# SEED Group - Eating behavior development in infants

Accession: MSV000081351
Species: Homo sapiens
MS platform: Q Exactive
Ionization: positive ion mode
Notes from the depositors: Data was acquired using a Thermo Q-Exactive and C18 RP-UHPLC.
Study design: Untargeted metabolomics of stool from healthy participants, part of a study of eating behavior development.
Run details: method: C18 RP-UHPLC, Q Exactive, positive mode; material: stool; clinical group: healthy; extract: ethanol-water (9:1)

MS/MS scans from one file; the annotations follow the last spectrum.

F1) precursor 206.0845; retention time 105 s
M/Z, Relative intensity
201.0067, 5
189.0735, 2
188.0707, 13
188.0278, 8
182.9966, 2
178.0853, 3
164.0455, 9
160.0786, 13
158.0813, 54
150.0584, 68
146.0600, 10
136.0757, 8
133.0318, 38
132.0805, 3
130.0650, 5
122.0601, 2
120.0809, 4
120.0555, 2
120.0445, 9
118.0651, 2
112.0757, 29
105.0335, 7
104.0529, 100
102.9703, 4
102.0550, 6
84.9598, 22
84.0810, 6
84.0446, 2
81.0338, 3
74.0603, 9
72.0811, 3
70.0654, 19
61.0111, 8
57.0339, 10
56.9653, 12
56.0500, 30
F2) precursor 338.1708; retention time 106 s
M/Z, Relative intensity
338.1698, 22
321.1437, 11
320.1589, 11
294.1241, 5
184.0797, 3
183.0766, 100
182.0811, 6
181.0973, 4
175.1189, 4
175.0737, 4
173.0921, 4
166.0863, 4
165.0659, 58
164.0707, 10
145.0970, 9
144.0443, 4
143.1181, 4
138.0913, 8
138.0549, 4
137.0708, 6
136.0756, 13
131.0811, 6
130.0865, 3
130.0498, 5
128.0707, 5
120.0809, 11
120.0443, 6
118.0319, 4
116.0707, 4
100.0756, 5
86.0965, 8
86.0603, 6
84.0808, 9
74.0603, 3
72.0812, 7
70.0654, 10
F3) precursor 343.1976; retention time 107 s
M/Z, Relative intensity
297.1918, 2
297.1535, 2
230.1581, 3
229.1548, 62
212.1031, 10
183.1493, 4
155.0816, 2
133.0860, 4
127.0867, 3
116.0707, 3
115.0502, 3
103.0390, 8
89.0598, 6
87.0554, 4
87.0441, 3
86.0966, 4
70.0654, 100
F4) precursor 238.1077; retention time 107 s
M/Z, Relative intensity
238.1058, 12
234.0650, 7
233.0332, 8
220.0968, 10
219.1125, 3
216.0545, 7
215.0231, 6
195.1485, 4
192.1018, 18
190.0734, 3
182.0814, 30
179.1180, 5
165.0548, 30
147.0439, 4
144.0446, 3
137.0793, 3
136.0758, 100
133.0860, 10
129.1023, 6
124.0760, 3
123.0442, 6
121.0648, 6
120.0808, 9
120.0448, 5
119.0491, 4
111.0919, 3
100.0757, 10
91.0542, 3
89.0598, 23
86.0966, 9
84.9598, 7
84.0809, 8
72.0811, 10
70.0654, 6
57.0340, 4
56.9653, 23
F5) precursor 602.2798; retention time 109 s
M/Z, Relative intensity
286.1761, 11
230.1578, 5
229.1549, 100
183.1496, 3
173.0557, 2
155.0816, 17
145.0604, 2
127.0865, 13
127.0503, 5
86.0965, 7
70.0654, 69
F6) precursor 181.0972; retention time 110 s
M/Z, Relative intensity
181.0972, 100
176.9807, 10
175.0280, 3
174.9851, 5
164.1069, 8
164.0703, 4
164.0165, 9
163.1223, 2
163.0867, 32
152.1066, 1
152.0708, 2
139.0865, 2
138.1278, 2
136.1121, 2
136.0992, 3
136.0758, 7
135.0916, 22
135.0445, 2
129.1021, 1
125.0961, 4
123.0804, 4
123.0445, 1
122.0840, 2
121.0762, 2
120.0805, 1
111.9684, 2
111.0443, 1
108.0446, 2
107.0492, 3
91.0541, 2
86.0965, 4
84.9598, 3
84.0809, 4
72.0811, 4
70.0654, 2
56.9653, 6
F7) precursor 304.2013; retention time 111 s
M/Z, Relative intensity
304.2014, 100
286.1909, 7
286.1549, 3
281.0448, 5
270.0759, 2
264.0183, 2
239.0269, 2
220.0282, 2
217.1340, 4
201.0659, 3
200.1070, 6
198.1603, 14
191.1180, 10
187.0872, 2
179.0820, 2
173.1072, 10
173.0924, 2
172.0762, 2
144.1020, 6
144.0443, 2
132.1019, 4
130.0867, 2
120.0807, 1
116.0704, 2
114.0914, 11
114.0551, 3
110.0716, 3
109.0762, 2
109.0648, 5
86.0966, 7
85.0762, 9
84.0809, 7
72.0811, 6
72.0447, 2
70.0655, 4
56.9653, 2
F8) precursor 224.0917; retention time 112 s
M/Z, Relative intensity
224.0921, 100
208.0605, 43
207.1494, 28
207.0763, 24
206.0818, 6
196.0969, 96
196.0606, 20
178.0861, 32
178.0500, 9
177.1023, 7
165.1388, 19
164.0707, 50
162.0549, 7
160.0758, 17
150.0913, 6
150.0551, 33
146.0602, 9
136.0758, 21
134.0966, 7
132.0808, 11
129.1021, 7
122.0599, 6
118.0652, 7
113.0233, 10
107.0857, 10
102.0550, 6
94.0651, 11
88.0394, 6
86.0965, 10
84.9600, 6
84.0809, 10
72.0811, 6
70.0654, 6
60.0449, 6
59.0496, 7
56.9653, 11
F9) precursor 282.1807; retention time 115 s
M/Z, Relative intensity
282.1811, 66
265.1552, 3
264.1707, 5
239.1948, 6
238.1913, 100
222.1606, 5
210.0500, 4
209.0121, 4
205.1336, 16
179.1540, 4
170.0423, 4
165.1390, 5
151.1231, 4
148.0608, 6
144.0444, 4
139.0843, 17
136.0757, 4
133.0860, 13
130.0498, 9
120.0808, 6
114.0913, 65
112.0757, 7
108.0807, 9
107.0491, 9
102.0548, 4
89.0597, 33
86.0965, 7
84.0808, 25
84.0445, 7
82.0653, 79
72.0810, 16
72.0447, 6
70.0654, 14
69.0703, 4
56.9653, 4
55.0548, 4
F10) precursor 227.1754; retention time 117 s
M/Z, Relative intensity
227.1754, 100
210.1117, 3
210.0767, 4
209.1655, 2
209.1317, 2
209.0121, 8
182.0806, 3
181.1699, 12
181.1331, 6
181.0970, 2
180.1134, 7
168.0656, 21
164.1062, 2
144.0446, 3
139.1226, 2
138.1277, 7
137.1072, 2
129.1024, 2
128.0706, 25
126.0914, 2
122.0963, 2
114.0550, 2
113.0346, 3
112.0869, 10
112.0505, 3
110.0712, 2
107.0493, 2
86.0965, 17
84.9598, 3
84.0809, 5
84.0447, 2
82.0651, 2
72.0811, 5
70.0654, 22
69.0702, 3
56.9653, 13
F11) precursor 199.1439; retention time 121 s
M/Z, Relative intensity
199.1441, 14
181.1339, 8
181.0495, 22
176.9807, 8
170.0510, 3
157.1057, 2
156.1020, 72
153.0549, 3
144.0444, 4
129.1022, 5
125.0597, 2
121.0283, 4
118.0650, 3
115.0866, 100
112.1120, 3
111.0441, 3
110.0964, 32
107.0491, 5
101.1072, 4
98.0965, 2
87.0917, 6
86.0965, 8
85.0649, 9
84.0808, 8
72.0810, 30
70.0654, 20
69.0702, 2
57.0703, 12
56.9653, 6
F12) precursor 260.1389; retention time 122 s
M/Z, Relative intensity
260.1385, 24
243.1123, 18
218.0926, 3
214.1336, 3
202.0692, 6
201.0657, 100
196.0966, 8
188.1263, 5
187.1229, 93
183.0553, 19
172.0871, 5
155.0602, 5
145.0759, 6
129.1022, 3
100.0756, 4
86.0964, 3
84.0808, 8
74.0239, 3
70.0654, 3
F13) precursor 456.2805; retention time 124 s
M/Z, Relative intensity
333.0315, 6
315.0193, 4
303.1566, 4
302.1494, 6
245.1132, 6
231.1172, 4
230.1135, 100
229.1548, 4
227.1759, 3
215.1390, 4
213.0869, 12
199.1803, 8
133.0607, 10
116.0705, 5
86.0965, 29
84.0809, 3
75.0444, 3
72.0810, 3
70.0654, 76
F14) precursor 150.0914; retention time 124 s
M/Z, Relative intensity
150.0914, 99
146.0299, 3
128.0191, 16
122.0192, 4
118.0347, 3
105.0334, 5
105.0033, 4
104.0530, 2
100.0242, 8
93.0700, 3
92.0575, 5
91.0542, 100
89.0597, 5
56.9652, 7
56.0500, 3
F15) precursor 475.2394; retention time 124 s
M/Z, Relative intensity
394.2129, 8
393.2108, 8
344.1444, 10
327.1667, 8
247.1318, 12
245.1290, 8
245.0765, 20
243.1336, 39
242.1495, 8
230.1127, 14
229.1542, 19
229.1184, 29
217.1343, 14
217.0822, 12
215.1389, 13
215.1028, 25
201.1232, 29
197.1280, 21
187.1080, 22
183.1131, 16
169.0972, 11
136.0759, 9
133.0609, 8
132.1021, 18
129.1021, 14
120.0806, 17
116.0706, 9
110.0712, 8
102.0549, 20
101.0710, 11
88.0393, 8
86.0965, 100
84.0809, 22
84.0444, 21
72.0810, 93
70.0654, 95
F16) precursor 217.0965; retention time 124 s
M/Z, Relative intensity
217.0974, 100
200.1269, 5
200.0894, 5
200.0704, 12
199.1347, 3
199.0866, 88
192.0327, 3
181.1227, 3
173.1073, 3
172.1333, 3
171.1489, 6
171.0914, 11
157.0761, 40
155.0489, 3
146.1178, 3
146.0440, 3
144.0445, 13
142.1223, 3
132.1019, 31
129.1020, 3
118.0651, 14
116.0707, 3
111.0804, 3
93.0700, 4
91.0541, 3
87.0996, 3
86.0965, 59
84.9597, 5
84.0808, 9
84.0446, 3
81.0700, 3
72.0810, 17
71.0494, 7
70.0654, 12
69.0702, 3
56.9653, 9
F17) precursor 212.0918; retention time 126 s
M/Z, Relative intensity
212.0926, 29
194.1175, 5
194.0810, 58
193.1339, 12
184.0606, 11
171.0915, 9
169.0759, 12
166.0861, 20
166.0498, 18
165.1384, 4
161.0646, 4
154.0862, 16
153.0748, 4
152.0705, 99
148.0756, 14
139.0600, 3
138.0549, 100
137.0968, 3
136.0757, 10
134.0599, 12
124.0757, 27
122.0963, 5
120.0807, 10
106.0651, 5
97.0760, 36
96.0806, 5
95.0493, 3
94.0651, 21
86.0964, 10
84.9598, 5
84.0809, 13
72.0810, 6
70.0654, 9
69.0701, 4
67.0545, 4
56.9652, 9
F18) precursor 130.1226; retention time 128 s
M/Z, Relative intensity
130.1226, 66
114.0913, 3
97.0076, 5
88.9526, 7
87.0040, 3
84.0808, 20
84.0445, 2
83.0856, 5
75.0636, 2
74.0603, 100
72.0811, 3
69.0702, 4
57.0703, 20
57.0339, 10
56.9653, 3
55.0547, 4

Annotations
F1 (206.0845): Ion C8H16NO3S+, likely [M+H]+ of C8H15NO3S; structure open.
Chance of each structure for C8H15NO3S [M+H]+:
0.17 N-propanoyl-methionine, CCC(=O)NC(CCSC)C(=O)O
0.83 something else
Annotated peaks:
56.0500 = C3H6N+
57.0339 = C3H5O+
61.0111 = C2H5S+
70.0654 = C4H8N+
74.0603 = C3H8NO+
84.0810 = C5H10N+
102.0550 = C4H8NO2+
104.0529 = C4H10NS+
105.0335 = C7H5O+
112.0757 = C6H10NO+
120.0445 = C7H6NO+
120.0809 = C8H10N+
133.0318 = C5H9O2S+
136.0757 = C8H10NO+
150.0584 = C5H12NO2S+
158.0813 = C7H12NO3+
160.0786 = C7H14NOS+
F2 (338.1708): Ion C16H24N3O5+, likely [M+H]+ of C16H23N3O5; structure open. Confidence 0.84.
Annotated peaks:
70.0654 = C4H8N+
72.0812 = C4H10N+
84.0808 = C5H10N+
86.0603 = C4H8NO+
86.0965 = C5H12N+
100.0756 = C5H10NO+
116.0707 = C5H10NO2+
120.0443 = C7H6NO+
120.0809 = C8H10N+
128.0707 = C6H10NO2+
130.0498 = C5H8NO3+
131.0811 = C5H11N2O2+
136.0756 = C8H10NO+
137.0708 = C7H9N2O+
138.0549 = C7H8NO2+
138.0913 = C8H12NO+
145.0970 = C6H13N2O2+
164.0707 = C9H10NO2+
165.0659 = C8H9N2O2+
166.0863 = C9H12NO2+
173.0921 = C7H13N2O3+
182.0811 = C9H12NO3+
183.0766 = C8H11N2O3+
320.1589 = C16H22N3O4+
321.1437 = C16H21N2O5+
338.1698 = C16H24N3O5+ precursor
F3 (343.1976): Ion C15H27N4O5+, likely [M+H]+ of C15H26N4O5; structure open.
Annotated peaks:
70.0654 = C4H8N+
89.0598 = C4H9O2+
103.0390 = C4H7O3+
183.1493 = C10H19N2O+
212.1031 = C9H14N3O3+
229.1548 = C11H21N2O3+
F4 (238.1077): Level 3: C12H15NO4 | [M+H]+ | CCC(=O)NC(Cc1ccc(O)cc1)C(=O)O or isomer.
Annotated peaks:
57.0340 = C3H5O+
70.0654 = C4H8N+
72.0811 = C4H10N+
84.0809 = C5H10N+
86.0966 = C5H12N+
89.0598 = C4H9O2+
91.0542 = C7H7+
119.0491 = C8H7O+
120.0808 = C8H10N+
121.0648 = C8H9O+
123.0442 = C7H7O2+
136.0758 = C8H10NO+
147.0439 = C9H7O2+
165.0548 = C9H9O3+
182.0814 = C9H12NO3+
192.1018 = C11H14NO2+
220.0968 = C12H14NO3+
238.1058 = C12H16NO4+ precursor
F5 (602.2798): Ion formula C24H40N7O11+; adduct and structure open. Class: Polypeptides. Confidence 0.98.
Annotated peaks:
70.0654 = C4H8N+
86.0965 = C5H12N+
127.0503 = C5H7N2O2+
127.0865 = C6H11N2O+
155.0816 = C7H11N2O2+
229.1549 = C11H21N2O3+
F6 (181.0972): Ion formula C9H13N2O2+; adduct and structure open.
Annotated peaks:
70.0654 = C4H8N+
72.0811 = C4H10N+
84.0809 = C5H10N+
91.0541 = C7H7+
107.0492 = C7H7O+
108.0446 = C6H6NO+
111.0443 = C6H7O2+
121.0762 = C7H9N2+
123.0445 = C7H7O2+
123.0804 = C8H11O+
125.0961 = C8H13O+
135.0445 = C8H7O2+
135.0916 = C8H11N2+
136.0758 = C8H10NO+
139.0865 = C7H11N2O+
152.0708 = C8H10NO2+
163.0867 = C9H11N2O+
164.0703 = C9H10NO2+
181.0972 = C9H13N2O2+ precursor
F7 (304.2013): Ion C17H26N3O2+; neutral C17H25N3O2, RDBE 7; structure open.
Annotated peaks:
70.0655 = C4H8N+
72.0447 = C3H6NO+
72.0811 = C4H10N+
84.0809 = C5H10N+
85.0762 = C4H9N2+
86.0966 = C5H12N+
109.0648 = C7H9O+
109.0762 = C6H9N2+
110.0716 = C5H8N3+
114.0551 = C5H8NO2+
114.0914 = C6H12NO+
116.0704 = C5H10NO2+
120.0807 = C8H10N+
130.0867 = C6H12NO2+
132.1019 = C6H14NO2+
144.0443 = C9H6NO+
144.1020 = C7H14NO2+
172.0762 = C11H10NO+
173.1072 = C11H13N2+
179.0820 = C9H11N2O2+
187.0872 = C11H11N2O+
191.1180 = C11H15N2O+
198.1603 = C10H20N3O+
200.1070 = C13H14NO+
217.1340 = C13H17N2O+
286.1909 = C17H24N3O+
304.2014 = C17H26N3O2+ precursor
F8 (224.0917): Ion C11H14NO4+, likely [M+H]+ of C11H13NO4; structure open. Confidence 0.84.
Annotated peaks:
59.0496 = C3H7O+
60.0449 = C2H6NO+
70.0654 = C4H8N+
72.0811 = C4H10N+
84.0809 = C5H10N+
88.0394 = C3H6NO2+
94.0651 = C6H8N+
102.0550 = C4H8NO2+
107.0857 = C8H11+
113.0233 = C5H5O3+
118.0652 = C8H8N+
122.0599 = C7H8NO+
132.0808 = C9H10N+
134.0966 = C9H12N+
136.0758 = C8H10NO+
146.0602 = C9H8NO+
150.0551 = C8H8NO2+
150.0913 = C9H12NO+
160.0758 = C10H10NO+
162.0549 = C9H8NO2+
164.0707 = C9H10NO2+
178.0500 = C9H8NO3+
178.0861 = C10H12NO2+
196.0606 = C9H10NO4+
196.0969 = C10H14NO3+
206.0818 = C11H12NO3+
208.0605 = C10H10NO4+
224.0921 = C11H14NO4+ precursor
F9 (282.1807): Formula only (level 4): C14H23N3O3, [M+H]+.
Annotated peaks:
70.0654 = C4H8N+
72.0447 = C3H6NO+
72.0810 = C4H10N+
82.0653 = C5H8N+
84.0445 = C4H6NO+
84.0808 = C5H10N+
86.0965 = C5H12N+
102.0548 = C4H8NO2+
107.0491 = C7H7O+
108.0807 = C7H10N+
112.0757 = C6H10NO+
114.0913 = C6H12NO+
120.0808 = C8H10N+
130.0498 = C5H8NO3+
151.1231 = C9H15N2+
165.1390 = C10H17N2+
179.1540 = C11H19N2+
205.1336 = C12H17N2O+
222.1606 = C12H20N3O+
238.1913 = C13H24N3O+
264.1707 = C14H22N3O2+
282.1811 = C14H24N3O3+ precursor
F10 (227.1754): Ion formula C12H23N2O2+; adduct and structure open.
Annotated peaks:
69.0702 = C5H9+
70.0654 = C4H8N+
72.0811 = C4H10N+
82.0651 = C5H8N+
84.0447 = C4H6NO+
84.0809 = C5H10N+
86.0965 = C5H12N+
107.0493 = C7H7O+
113.0346 = C4H5N2O2+
114.0550 = C5H8NO2+
122.0963 = C8H12N+
126.0914 = C7H12NO+
128.0706 = C6H10NO2+
129.1024 = C6H13N2O+
137.1072 = C8H13N2+
138.1277 = C9H16N+
139.1226 = C8H15N2+
164.1062 = C10H14NO+
181.1331 = C10H17N2O+
181.1699 = C11H21N2+
209.1655 = C12H21N2O+
227.1754 = C12H23N2O2+ precursor
F11 (199.1439): Ion formula C10H19N2O2+; adduct and structure open.
Annotated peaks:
57.0703 = C4H9+
70.0654 = C4H8N+
72.0810 = C4H10N+
84.0808 = C5H10N+
85.0649 = C5H9O+
86.0965 = C5H12N+
87.0917 = C4H11N2+
107.0491 = C7H7O+
110.0964 = C7H12N+
115.0866 = C5H11N2O+
129.1022 = C6H13N2O+
156.1020 = C8H14NO2+
181.1339 = C10H17N2O+
199.1441 = C10H19N2O2+ precursor
F12 (260.1389): Ion C14H18N3O2+, likely [M+H]+ of C14H17N3O2; structure open.
Annotated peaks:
84.0808 = C5H10N+
100.0756 = C5H10NO+
145.0759 = C9H9N2+
155.0602 = C10H7N2+
172.0871 = C10H10N3+
183.0553 = C11H7N2O+
187.1229 = C12H15N2+
201.0657 = C11H9N2O2+
243.1123 = C14H15N2O2+
260.1385 = C14H18N3O2+ precursor
F13 (456.2805): Ion C21H38N5O6+, likely [M+H]+ of C21H37N5O6; structure open. Class: Polypeptides.
Annotated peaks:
70.0654 = C4H8N+
86.0965 = C5H12N+
116.0705 = C5H10NO2+
133.0607 = C4H9N2O3+
199.1803 = C11H23N2O+
213.0869 = C9H13N2O4+
215.1390 = C10H19N2O3+
230.1135 = C9H16N3O4+
245.1132 = C10H17N2O5+
F14 (150.0914): Ion formula C9H12NO+; adduct and structure open. Confidence 0.97.
Annotated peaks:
91.0542 = C7H7+
105.0334 = C7H5O+
150.0914 = C9H12NO+ precursor
F15 (475.2394): Ion C20H35N4O9+, likely [M+H]+ of C20H34N4O9; structure open. Class: Polypeptides.
Annotated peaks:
70.0654 = C4H8N+
72.0810 = C4H10N+
84.0444 = C4H6NO+
84.0809 = C5H10N+
86.0965 = C5H12N+
88.0393 = C3H6NO2+
101.0710 = C4H9N2O+
102.0549 = C4H8NO2+
110.0712 = C5H8N3+
116.0706 = C5H10NO2+
120.0806 = C8H10N+
129.1021 = C6H13N2O+
132.1021 = C6H14NO2+
133.0609 = C4H9N2O3+
136.0759 = C8H10NO+
169.0972 = C8H13N2O2+
183.1131 = C9H15N2O2+
187.1080 = C8H15N2O3+
197.1280 = C10H17N2O2+
201.1232 = C9H17N2O3+
215.1028 = C9H15N2O4+
215.1389 = C10H19N2O3+
217.0822 = C8H13N2O5+
217.1343 = C13H17N2O+
229.1184 = C10H17N2O4+
229.1542 = C11H21N2O3+
230.1127 = C9H16N3O4+
242.1495 = C11H20N3O3+
243.1336 = C11H19N2O4+
245.0765 = C9H13N2O6+
245.1290 = C14H17N2O2+
344.1444 = C14H22N3O7+
F16 (217.0965): Ion C12H13N2O2+, likely [M+H]+ of C12H12N2O2; structure open. Confidence 0.84.
Annotated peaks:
70.0654 = C4H8N+
71.0494 = C4H7O+
93.0700 = C7H9+
118.0651 = C8H8N+
144.0445 = C9H6NO+
157.0761 = C10H9N2+
171.0914 = C11H11N2+
199.0866 = C12H11N2O+
200.0704 = C12H10NO2+
217.0974 = C12H13N2O2+ precursor
F17 (212.0918): Ion C10H14NO4+, likely [M+H]+ of C10H13NO4; structure open. Confidence 0.84.
Chance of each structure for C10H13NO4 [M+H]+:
0.21 3-[4-(2-carboxyethyl)-1H-pyrrol-3-yl]propanoic acid, O=C(O)CCc1c[nH]cc1CCC(=O)O
0.79 something else
Annotated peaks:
67.0545 = C5H7+
70.0654 = C4H8N+
72.0810 = C4H10N+
84.0809 = C5H10N+
94.0651 = C6H8N+
96.0806 = C6H10N+
106.0651 = C7H8N+
120.0807 = C8H10N+
122.0963 = C8H12N+
124.0757 = C7H10NO+
134.0599 = C8H8NO+
136.0757 = C8H10NO+
138.0549 = C7H8NO2+
148.0756 = C9H10NO+
152.0705 = C8H10NO2+
154.0862 = C8H12NO2+
166.0498 = C8H8NO3+
166.0861 = C9H12NO2+
184.0606 = C8H10NO4+
194.0810 = C10H12NO3+
212.0926 = C10H14NO4+ precursor
F18 (130.1226): Ion C7H16NO+, likely [M+H]+ of C7H15NO; structure open.
Chance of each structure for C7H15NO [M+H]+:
0.21 N-butylpropanamide, CCCCNC(=O)CC
0.79 something else
Annotated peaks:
57.0339 = C3H5O+
57.0703 = C4H9+
69.0702 = C5H9+
74.0603 = C3H8NO+
83.0856 = C6H11+
84.0808 = C5H10N+
130.1226 = C7H16NO+ precursor
